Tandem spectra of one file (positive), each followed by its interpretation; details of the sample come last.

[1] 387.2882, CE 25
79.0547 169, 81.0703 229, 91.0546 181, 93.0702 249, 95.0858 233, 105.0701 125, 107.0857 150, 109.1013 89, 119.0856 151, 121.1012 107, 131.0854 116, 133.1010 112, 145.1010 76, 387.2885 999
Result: Peaks explained: 95.0858 C7H11+, 93.0702 C7H9+, 91.0546 C7H7+, 81.0703 C6H9+. Ion formula C25H39O3+; adduct and structure open. tR 623 s.

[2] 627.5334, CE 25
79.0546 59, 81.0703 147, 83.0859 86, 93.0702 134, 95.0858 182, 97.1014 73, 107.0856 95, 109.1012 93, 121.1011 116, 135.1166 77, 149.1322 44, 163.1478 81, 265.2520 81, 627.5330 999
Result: Ion formula C41H71O4+; adduct and structure open. Likely class: Glycerolipids. tR 620 s.

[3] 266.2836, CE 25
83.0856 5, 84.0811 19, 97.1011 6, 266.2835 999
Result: Ion formula C18H36N+; adduct and structure open. tR 620 s.

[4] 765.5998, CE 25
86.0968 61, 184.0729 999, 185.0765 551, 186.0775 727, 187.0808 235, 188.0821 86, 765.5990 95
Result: No annotation. tR 630 s.

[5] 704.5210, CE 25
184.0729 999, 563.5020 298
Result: Assigned ions: 563.5020 C36H67O4+, 184.0729 C5H15NO4P+. Ion formula C38H75NO8P+; adduct and structure open. Likely class: Glycerophospholipids. tR 620 s.

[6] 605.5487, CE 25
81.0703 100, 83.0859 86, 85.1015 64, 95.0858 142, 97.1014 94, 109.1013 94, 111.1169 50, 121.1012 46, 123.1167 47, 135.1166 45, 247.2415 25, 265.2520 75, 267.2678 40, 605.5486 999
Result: Main product ions: 265.2520 C18H33O+, 109.1013 C8H13+, 97.1014 C7H13+, 95.0858 C7H11+, 83.0859 C6H11+, 81.0703 C6H9+. Ion formula C39H73O4+; adduct and structure open. Likely class: Glycerolipids. tR 640 s.

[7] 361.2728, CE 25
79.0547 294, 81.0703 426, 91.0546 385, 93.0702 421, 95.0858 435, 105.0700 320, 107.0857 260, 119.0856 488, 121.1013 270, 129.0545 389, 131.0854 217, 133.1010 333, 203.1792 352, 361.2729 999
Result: Fragments: 119.0856 C9H11+, 95.0858 C7H11+, 93.0702 C7H9+, 81.0703 C6H9+. Ion formula C23H37O3+; adduct and structure open. May be an in-source fragment. tR 624 s.

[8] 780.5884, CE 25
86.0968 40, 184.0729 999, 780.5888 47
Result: Ion C45H83NO7P+, likely [M+H]+ of C45H82NO7P; structure open. Likely class: Glycerophospholipids. tR 620 s.

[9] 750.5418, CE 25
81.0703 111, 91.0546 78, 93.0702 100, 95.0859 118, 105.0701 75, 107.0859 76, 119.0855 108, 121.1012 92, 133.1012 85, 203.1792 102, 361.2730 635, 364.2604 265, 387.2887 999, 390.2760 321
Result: Fragments: 387.2887 C25H39O3+, 361.2730 C23H37O3+. Ion formula C43H77NO7P+; adduct and structure open. Likely class: Glycerophospholipids. tR 627 s.

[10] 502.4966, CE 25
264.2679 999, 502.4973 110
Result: Lipid Cer 34:1;O2 (C34H67NO3, [M+H-2H2O]+); chains and positions are not fixed. tR 641 s.

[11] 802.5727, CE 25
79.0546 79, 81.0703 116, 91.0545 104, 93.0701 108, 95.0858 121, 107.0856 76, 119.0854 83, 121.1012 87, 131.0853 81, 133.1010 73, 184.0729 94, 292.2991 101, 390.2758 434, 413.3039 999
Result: Main product ions: 413.3039 C20H46O6P+, 95.0858 C7H11+, 81.0703 C6H9+. Ion formula C47H81NO7P+; adduct and structure open. Likely class: Glycerophospholipids. tR 646 s.

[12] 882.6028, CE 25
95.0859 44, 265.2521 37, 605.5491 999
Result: Assigned ions: 605.5491 C39H73O4+, 95.0859 C7H11+. Ion C45H89NO13P+, likely [M+NH4]+ of C45H85O13P; structure open. Likely class: Glycerophospholipids. tR 626 s.

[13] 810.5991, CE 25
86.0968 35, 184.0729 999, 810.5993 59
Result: Ion C46H85NO8P+, likely [M+H]+ of C46H84NO8P; structure open. Likely class: Glycerophospholipids. tR 623 s.

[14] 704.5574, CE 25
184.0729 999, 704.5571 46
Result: Lipid PC O-31:1 (C39H78NO7P, [M+H]+); chains and positions are not fixed. tR 627 s.

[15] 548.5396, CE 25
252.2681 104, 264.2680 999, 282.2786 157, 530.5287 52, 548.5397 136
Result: Ion formula C36H70NO2+; adduct and structure open. Likely class: Sphingolipids. tR 628 s.

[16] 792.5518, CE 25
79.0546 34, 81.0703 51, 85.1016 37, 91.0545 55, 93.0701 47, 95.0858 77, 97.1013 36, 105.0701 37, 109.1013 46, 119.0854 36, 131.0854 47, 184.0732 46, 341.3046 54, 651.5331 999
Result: Assigned ions: 341.3046 C21H41O3+, 131.0854 C10H11+, 95.0858 C7H11+, 93.0701 C7H9+, 91.0545 C7H7+, 81.0703 C6H9+. Lipid: PE 40:6 (C45H78NO8P, [M+H]+). tR 641 s.

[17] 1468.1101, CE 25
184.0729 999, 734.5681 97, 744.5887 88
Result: No confident match or formula. tR 622 s.

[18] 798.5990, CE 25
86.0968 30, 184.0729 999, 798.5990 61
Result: Tentative composition C45H85NO8P+. tR 620 s.

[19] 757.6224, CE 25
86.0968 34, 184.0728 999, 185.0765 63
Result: Lipid SM 38:2;O2 (C43H85N2O6P, [M+H]+); chains and positions are not fixed. tR 638 s.

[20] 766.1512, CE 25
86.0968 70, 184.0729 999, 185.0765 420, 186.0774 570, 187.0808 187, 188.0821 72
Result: Unassigned. tR 632 s.

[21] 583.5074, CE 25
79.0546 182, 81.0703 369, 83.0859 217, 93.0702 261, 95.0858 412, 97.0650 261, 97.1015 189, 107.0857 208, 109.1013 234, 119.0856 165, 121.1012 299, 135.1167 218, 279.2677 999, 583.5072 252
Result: Fragments: 279.2677 C19H35O+, 95.0858 C7H11+. Tentative composition C39H67O3+. tR 623 s.

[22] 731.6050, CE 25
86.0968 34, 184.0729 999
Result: Ion formula C41H84N2O6P+; adduct and structure open. Likely class: Sphingolipids. tR 627 s.

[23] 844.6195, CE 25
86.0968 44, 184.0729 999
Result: Assigned ions: 184.0729 C5H15NO4P+, 86.0968 C5H12N+. Ion C50H87NO7P+, likely [M+H]+ of C50H86NO7P; structure open. Likely class: Glycerophospholipids. tR 628 s.

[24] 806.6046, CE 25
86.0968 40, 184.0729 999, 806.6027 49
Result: Peaks explained: 184.0729 C5H15NO4P+, 86.0968 C5H12N+. Ion C47H85NO7P+, likely [M+H]+ of C47H84NO7P; structure open. Likely class: Glycerophospholipids. tR 622 s.

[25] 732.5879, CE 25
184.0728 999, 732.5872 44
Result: Ion C41H83NO7P+, likely [M+H]+ of C41H82NO7P; structure open. Likely class: Glycerophospholipids. tR 644 s.

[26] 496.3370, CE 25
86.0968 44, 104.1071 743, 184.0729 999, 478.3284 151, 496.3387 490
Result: Characteristic ions: 184.0729 phosphocholine head group, 104.1071 choline. C24H50NO7P, seen as [M+H]+: LPC 16:0. Compound class: lysophosphatidylcholine. tR 634 s.

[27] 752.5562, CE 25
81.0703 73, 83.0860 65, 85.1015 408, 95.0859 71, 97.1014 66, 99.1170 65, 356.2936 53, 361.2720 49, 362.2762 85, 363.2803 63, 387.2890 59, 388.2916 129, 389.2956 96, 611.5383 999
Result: Peaks explained: 611.5383 C41H71O3+, 85.1015 C6H13+, 81.0703 C6H9+. Ion formula C43H79NO7P+; adduct and structure open. Likely class: Glycerophospholipids. tR 634 s.

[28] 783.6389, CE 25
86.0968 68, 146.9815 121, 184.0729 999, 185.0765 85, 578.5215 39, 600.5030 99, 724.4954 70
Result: Assigned ions: 184.0729 C5H15NO4P+, 86.0968 C5H12N+. Ion C45H88N2O6P+, likely [M+H]+ of C45H87N2O6P; structure open. Likely class: Sphingolipids. tR 643 s.

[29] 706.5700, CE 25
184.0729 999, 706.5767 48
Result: Lipid: PC O-31:0 (C39H80NO7P, [M+H]+). tR 621 s.

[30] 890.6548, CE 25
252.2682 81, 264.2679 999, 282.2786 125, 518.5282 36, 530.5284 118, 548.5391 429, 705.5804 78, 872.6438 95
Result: Fragments: 548.5391 C36H70NO2+, 264.2679 C18H34N+. Ion C48H92NO13+, likely [M+H]+ of C48H91NO13; structure open. Likely class: Sphingolipids. tR 627 s.

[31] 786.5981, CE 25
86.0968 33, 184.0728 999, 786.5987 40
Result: Ion formula C44H85NO8P+; adduct and structure open. Likely class: Glycerophospholipids. tR 639 s.

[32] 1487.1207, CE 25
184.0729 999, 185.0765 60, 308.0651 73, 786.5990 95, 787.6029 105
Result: Unassigned. tR 641 s.

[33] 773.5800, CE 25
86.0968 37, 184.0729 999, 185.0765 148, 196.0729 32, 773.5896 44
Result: Not annotated. tR 630 s.

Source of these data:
Organism or sample type: Homo sapiens
Acquired on: ABI Sciex 6600 TripleTOF
Strain: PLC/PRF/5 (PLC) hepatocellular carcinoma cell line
Material: Cultured cells
Genotype: wild type
Sample: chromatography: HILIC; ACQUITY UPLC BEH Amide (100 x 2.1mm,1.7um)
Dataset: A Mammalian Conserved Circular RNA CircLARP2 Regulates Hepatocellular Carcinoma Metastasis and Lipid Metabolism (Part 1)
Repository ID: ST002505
